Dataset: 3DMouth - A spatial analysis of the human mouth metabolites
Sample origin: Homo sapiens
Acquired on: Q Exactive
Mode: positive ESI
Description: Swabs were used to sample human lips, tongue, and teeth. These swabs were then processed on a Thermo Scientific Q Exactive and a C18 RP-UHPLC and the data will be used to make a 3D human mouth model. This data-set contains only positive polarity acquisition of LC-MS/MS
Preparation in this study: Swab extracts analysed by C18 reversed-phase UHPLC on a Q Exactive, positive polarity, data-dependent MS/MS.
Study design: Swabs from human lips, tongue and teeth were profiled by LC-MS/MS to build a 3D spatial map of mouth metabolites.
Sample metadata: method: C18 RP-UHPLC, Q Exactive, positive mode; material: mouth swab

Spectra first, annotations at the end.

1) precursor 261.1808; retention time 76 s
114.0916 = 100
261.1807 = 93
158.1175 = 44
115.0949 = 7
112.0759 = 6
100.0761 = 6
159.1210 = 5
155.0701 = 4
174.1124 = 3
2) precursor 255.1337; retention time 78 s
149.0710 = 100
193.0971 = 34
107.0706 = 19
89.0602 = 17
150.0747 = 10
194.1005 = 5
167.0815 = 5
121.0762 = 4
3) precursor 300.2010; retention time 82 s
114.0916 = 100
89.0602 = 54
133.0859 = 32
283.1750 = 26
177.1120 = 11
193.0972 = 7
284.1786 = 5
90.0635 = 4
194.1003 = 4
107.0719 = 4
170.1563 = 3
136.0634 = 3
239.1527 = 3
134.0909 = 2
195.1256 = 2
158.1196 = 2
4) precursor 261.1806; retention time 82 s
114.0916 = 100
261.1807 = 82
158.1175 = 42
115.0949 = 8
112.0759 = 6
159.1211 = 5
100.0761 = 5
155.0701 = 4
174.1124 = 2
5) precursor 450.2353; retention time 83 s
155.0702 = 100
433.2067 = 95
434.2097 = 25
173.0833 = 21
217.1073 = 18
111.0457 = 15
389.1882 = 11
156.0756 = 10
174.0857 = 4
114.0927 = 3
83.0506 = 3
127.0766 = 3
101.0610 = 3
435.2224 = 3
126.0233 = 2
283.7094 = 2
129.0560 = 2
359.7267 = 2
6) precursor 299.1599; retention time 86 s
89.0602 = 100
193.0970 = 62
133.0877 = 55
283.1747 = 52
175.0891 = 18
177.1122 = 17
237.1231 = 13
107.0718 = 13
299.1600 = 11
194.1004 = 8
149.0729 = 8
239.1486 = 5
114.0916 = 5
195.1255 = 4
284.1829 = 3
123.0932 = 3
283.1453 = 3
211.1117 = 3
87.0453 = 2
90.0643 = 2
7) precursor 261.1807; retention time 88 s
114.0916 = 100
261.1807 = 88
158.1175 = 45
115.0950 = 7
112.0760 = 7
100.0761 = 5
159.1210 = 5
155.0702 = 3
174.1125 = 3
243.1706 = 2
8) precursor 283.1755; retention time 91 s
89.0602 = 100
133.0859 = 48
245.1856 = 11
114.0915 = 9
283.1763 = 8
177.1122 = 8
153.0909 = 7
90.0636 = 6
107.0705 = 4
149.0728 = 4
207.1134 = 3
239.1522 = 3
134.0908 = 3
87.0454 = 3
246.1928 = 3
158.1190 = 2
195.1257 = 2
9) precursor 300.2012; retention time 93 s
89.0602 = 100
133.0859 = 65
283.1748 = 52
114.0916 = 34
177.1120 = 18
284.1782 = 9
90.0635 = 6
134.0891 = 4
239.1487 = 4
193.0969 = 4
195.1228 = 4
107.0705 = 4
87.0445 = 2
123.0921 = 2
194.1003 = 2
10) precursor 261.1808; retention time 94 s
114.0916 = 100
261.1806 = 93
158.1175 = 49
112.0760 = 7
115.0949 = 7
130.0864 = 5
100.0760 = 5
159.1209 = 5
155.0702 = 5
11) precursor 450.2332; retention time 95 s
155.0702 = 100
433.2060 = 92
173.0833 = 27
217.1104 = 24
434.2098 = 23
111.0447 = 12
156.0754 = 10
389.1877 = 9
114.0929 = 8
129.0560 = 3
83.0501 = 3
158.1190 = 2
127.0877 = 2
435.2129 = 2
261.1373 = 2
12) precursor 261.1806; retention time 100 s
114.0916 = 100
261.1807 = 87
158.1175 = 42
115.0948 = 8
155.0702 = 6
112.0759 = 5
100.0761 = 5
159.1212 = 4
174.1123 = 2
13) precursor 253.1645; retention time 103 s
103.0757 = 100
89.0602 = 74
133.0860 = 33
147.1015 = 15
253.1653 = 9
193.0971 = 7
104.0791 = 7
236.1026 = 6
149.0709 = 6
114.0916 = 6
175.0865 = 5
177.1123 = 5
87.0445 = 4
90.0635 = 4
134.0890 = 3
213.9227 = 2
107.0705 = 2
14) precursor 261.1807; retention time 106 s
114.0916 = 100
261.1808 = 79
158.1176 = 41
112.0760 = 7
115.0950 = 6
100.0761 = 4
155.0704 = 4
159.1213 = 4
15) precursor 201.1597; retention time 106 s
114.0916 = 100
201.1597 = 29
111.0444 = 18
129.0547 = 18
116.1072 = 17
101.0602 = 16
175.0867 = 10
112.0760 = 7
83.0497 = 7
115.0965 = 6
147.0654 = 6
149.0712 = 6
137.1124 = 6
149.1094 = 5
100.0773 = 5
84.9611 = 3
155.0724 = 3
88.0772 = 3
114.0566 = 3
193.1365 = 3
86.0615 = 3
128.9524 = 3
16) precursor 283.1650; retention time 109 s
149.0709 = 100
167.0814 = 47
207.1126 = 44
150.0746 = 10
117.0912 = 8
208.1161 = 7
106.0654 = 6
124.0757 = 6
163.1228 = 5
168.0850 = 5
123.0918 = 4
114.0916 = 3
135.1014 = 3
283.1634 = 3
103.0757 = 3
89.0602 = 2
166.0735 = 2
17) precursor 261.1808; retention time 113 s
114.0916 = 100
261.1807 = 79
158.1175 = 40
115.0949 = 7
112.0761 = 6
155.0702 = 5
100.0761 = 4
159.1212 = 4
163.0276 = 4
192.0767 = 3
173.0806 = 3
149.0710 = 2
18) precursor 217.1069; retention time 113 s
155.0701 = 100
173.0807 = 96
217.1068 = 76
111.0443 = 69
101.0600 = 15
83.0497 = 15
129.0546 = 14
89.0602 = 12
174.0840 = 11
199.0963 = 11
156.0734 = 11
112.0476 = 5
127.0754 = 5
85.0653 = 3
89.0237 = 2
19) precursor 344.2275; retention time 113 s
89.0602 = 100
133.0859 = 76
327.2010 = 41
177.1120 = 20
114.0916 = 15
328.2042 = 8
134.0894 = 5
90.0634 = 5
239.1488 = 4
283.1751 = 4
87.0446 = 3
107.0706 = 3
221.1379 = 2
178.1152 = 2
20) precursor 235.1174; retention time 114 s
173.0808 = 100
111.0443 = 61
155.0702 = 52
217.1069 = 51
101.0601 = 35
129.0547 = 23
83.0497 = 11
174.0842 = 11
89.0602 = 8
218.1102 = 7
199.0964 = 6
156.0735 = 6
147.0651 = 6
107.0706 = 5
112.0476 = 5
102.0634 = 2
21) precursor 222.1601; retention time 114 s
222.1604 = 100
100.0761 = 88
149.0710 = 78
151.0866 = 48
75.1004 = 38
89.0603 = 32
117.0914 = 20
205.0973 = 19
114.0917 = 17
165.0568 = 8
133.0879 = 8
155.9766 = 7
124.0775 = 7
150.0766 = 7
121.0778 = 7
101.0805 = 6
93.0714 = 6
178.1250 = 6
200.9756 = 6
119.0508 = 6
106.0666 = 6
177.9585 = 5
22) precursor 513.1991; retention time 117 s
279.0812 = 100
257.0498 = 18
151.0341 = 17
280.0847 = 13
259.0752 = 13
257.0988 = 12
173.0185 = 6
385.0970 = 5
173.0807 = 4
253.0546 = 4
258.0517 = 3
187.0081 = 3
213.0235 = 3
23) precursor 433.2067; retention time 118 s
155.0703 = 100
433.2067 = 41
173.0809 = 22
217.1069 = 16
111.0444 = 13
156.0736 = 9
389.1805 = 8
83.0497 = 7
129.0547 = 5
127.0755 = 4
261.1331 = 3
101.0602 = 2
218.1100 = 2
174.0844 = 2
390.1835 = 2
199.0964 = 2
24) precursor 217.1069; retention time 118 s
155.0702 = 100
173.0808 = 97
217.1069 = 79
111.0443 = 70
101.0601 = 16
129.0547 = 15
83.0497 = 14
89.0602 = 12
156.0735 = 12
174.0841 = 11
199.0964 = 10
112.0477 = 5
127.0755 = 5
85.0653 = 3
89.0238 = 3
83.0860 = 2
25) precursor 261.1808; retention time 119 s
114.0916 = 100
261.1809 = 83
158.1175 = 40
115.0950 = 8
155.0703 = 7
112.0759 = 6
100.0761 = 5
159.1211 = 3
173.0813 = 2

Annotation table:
1 (261.1808): Likely formula C12H24N2O4 ([M+H]+, ion C12H25N2O4+).
Peak assignments: 100.0761: C5H10NO+ | 112.0759: C6H10NO+ | 114.0916: C6H12NO+ | 158.1175: C8H16NO2+ | 261.1807: C12H25N2O4+ (precursor)
Possible structures for C12H24N2O4 [M+H]+ (probability): [O-][N+]1(CCOCCN2CCOCC2)CCOCC1 (in silico) (0.12) | not listed (0.88)
2 (255.1337): Composition C12H19N2O4+; not identified further. Class: Benzene and substituted derivatives. (p = 1.00).
Peak assignments: 89.0602: C4H9O2+ | 107.0706: C4H11O3+ | 121.0762: C7H9N2+ | 149.0710: C8H9N2O+ | 167.0815: C8H11N2O2+ loss of C4H8O2 | 193.0971: C10H13N2O2+ loss of C2H6O2
3 (300.2010): Composition C12H30NO7+; not identified further.
Peak assignments: 89.0602: C4H9O2+ | 133.0859: C6H13O3+ | 283.1750: C12H27O7+ loss of NH3
4 (261.1806): Likely formula C12H24N2O4 ([M+H]+, ion C12H25N2O4+).
Peak assignments: 100.0761: C5H10NO+ | 112.0759: C6H10NO+ | 114.0916: C6H12NO+ | 158.1175: C8H16NO2+ | 261.1807: C12H25N2O4+ (precursor)
Possible structures for C12H24N2O4 [M+H]+ (probability): [O-][N+]1(CCOCCN2CCOCC2)CCOCC1 (in silico) (0.12) | not listed (0.88)
5 (450.2353): Composition C20H36NO10+; not identified further. Class: Carboxylic acids and derivatives. (p = 0.99).
Peak assignments: 173.0833: C11H11NO+• | 217.1073: C10H17O5+ | 433.2067: C20H33O10+ loss of NH3
6 (299.1599): Unassigned.
7 (261.1807): Likely formula C12H24N2O4 ([M+H]+, ion C12H25N2O4+). (p = 0.97).
Peak assignments: 100.0761: C5H10NO+ | 112.0760: C6H10NO+ | 114.0916: C6H12NO+ | 158.1175: C8H16NO2+ | 261.1807: C12H25N2O4+ (precursor)
Possible structures for C12H24N2O4 [M+H]+ (probability): [O-][N+]1(CCOCCN2CCOCC2)CCOCC1 (in silico) (0.12) | not listed (0.88)
8 (283.1755): Neutral formula C12H26O7 ([M+H]+); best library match Hexaethylene glycol, SMILES OCCOCCOCCOCCOCCOCCO. Possibly an in-source product of 9.
Peak assignments: 89.0602: C4H9O2+ (piece *CCOCCO) | 133.0859: C6H13O3+ (piece *CCOCCOCCO) | 177.1122: C8H17O4+ (piece *CCOCCOCCOCCO) | 283.1763: C12H27O7+ (precursor)
9 (300.2012): Composition C12H30NO7+; not identified further. Class: Organooxygen compounds. (p = 1.00).
Peak assignments: 89.0602: C4H9O2+ | 133.0859: C6H13O3+ | 195.1228: C8H19O5+ | 239.1487: C10H23O6+ loss of C2H7NO | 283.1748: C12H27O7+ loss of NH3
10 (261.1808): Likely formula C12H24N2O4 ([M+H]+, ion C12H25N2O4+).
Peak assignments: 100.0760: C5H10NO+ | 112.0760: C6H10NO+ | 114.0916: C6H12NO+ | 130.0864: C6H12NO2+ | 158.1175: C8H16NO2+ | 261.1806: C12H25N2O4+ (precursor)
Possible structures for C12H24N2O4 [M+H]+ (probability): [O-][N+]1(CCOCCN2CCOCC2)CCOCC1 (in silico) (0.12) | not listed (0.88)
11 (450.2332): Composition C20H36NO10+; not identified further. Class: Carboxylic acids and derivatives.
Peak assignments: 111.0447: C6H7O2+ | 173.0833: C11H11NO+• | 217.1104: C13H15NO2+• | 433.2060: C20H33O10+ loss of NH3
12 (261.1806): Likely formula C12H24N2O4 ([M+H]+, ion C12H25N2O4+).
Peak assignments: 100.0761: C5H10NO+ | 112.0759: C6H10NO+ | 114.0916: C6H12NO+ | 158.1175: C8H16NO2+ | 261.1807: C12H25N2O4+ (precursor)
Possible structures for C12H24N2O4 [M+H]+ (probability): [O-][N+]1(CCOCCN2CCOCC2)CCOCC1 (in silico) (0.12) | not listed (0.88)
13 (253.1645): Likely formula C11H24O6 ([M+H]+, ion C11H25O6+). Class: Organooxygen compounds. (p = 1.00).
Peak assignments: 87.0445: C4H7O2+ | 89.0602: C4H9O2+ | 103.0757: C5H11O2+ | 133.0860: C6H13O3+ | 147.1015: C7H15O3+ | 177.1123: C8H17O4+ loss of C3H8O2 | 253.1653: C11H25O6+ (precursor)
Possible structures for C11H24O6 [M+H]+ (probability): 2,5,8,11,14-Pentaoxahexadecan-16-ol, COCCOCCOCCOCCOCCO (0.19) | not listed (0.81)
14 (261.1807): Likely formula C12H24N2O4 ([M+H]+, ion C12H25N2O4+).
Peak assignments: 100.0761: C5H10NO+ | 112.0760: C6H10NO+ | 114.0916: C6H12NO+ | 158.1176: C8H16NO2+ | 261.1808: C12H25N2O4+ (precursor)
Possible structures for C12H24N2O4 [M+H]+ (probability): [O-][N+]1(CCOCCN2CCOCC2)CCOCC1 (in silico) (0.12) | not listed (0.88)
15 (201.1597): Likely formula C10H20N2O2 ([M+H]+, ion C10H21N2O2+). (p = 0.94).
Peak assignments: 83.0497: C5H7O+ | 101.0602: C5H9O2+ | 112.0760: C6H10NO+ loss of C4H11NO | 114.0916: C6H12NO+ loss of C4H9NO | 116.1072: C6H14NO+ loss of C4H7NO | 201.1597: C10H21N2O2+ (precursor)
16 (283.1650): Likely formula C14H22N2O4 ([M+H]+, ion C14H23N2O4+). Class: Benzene and substituted derivatives.
Peak assignments: 106.0654: C7H8N+ | 117.0912: C6H13O2+ | 124.0757: C7H10NO+ | 149.0709: C8H9N2O+ | 163.1228: C10H15N2+ | 167.0814: C8H11N2O2+ | 207.1126: C11H15N2O2+ loss of C3H8O2 | 283.1634: C14H23N2O4+ (precursor)
17 (261.1808): Likely formula C12H24N2O4 ([M+H]+, ion C12H25N2O4+). (p = 0.97).
Peak assignments: 100.0761: C5H10NO+ | 112.0761: C6H10NO+ | 114.0916: C6H12NO+ | 158.1175: C8H16NO2+ | 261.1807: C12H25N2O4+ (precursor)
Possible structures for C12H24N2O4 [M+H]+ (probability): [O-][N+]1(CCOCCN2CCOCC2)CCOCC1 (in silico) (0.12) | not listed (0.88)
18 (217.1069): Composition C10H17O5+; not identified further. (p = 0.99).
Peak assignments: 83.0497: C5H7O+ | 89.0602: C4H9O2+ | 101.0600: C5H9O2+ | 111.0443: C6H7O2+ | 127.0754: C7H11O2+ loss of C3H6O3 | 129.0546: C6H9O3+ loss of C4H8O2 | 173.0807: C8H13O4+ loss of C2H4O | 199.0963: C10H15O4+ loss of H2O | 217.1068: C10H17O5+ (precursor)
19 (344.2275): Best structure, with high confidence: heptaethylene glycol, OCCOCCOCCOCCOCCOCCOCCO (C14H30O8, [M+NH4]+). (p = 0.96).
Peak assignments: 89.0602: C4H9O2+ (piece *CCOCCO) | 133.0859: C6H13O3+ (piece *CCOCCOCCO) | 177.1120: C8H17O4+ (piece *CCOCCOCCOCCO) | 327.2010: C14H31O8+ loss of NH3
Possible structures for C14H30O8 [M+NH4]+ (probability): heptaethylene glycol, OCCOCCOCCOCCOCCOCCOCCO (0.96) | not listed (0.04)
20 (235.1174): Likely formula C10H18O6 ([M+H]+, ion C10H19O6+). Class: Hydroxy acids and derivatives.
Peak assignments: 83.0497: C5H7O+ | 89.0602: C4H9O2+ | 101.0601: C5H9O2+ | 107.0706: C4H11O3+ | 111.0443: C6H7O2+ | 129.0547: C6H9O3+ | 147.0651: C6H11O4+ loss of C4H8O2 | 173.0808: C8H13O4+ loss of C2H6O2 | 199.0964: C10H15O4+ loss of 2 H2O | 217.1069: C10H17O5+ loss of H2O
Possible structures for C10H18O6 [M+H]+ (probability): 6-[2-(2-hydroxyethoxy)ethoxy]-6-oxohexanoic acid, O=C(O)CCCCC(=O)OCCOCCO (0.52) | bis(2-hydroxyethyl) hexanedioate, O=C(CCCCC(=O)OCCO)OCCO (0.18) | not listed (0.30)
21 (222.1601): Likely formula C12H19N3O ([M+H]+, ion C12H20N3O+). Class: Benzene and substituted derivatives.
Peak assignments: 100.0761: C5H10NO+ | 114.0917: C6H12NO+ | 149.0710: C8H9N2O+ loss of C4H11N | 151.0866: C8H11N2O+ loss of C4H9N | 222.1604: C12H20N3O+ (precursor)
Possible structures for C12H19N3O [M+H]+ (probability): 3-(3-amino-4-methylphenyl)-1,1-diethylurea, CCN(CC)C(=O)Nc1ccc(C)c(N)c1 (0.12) | 3-(3-amino-2-methylphenyl)-1,1-diethylurea, CCN(CC)C(=O)Nc1cccc(N)c1C (0.11) | 3-(5-amino-2-methylphenyl)-1,1-diethylurea, CCN(CC)C(=O)Nc1cc(N)ccc1C (0.08) | not listed (0.69)
22 (513.1991): No annotation.
23 (433.2067): Composition C20H33O10+; not identified further.
Peak assignments: 83.0497: C5H7O+ | 111.0444: C6H7O2+ | 127.0755: C7H11O2+ | 129.0547: C6H9O3+ | 173.0809: C8H13O4+ | 217.1069: C10H17O5+ | 389.1805: C18H29O9+ loss of C2H4O | 433.2067: C20H33O10+ (precursor)
24 (217.1069): Composition C10H17O5+; not identified further. (p = 0.99).
Peak assignments: 83.0497: C5H7O+ | 89.0602: C4H9O2+ | 101.0601: C5H9O2+ | 111.0443: C6H7O2+ | 127.0755: C7H11O2+ loss of C3H6O3 | 129.0547: C6H9O3+ loss of C4H8O2 | 173.0808: C8H13O4+ loss of C2H4O | 199.0964: C10H15O4+ loss of H2O | 217.1069: C10H17O5+ (precursor)
25 (261.1808): Likely formula C12H24N2O4 ([M+H]+, ion C12H25N2O4+).
Peak assignments: 100.0761: C5H10NO+ | 112.0759: C6H10NO+ | 114.0916: C6H12NO+ | 158.1175: C8H16NO2+ | 261.1809: C12H25N2O4+ (precursor)
Possible structures for C12H24N2O4 [M+H]+ (probability): [O-][N+]1(CCOCCN2CCOCC2)CCOCC1 (in silico) (0.12) | not listed (0.88)
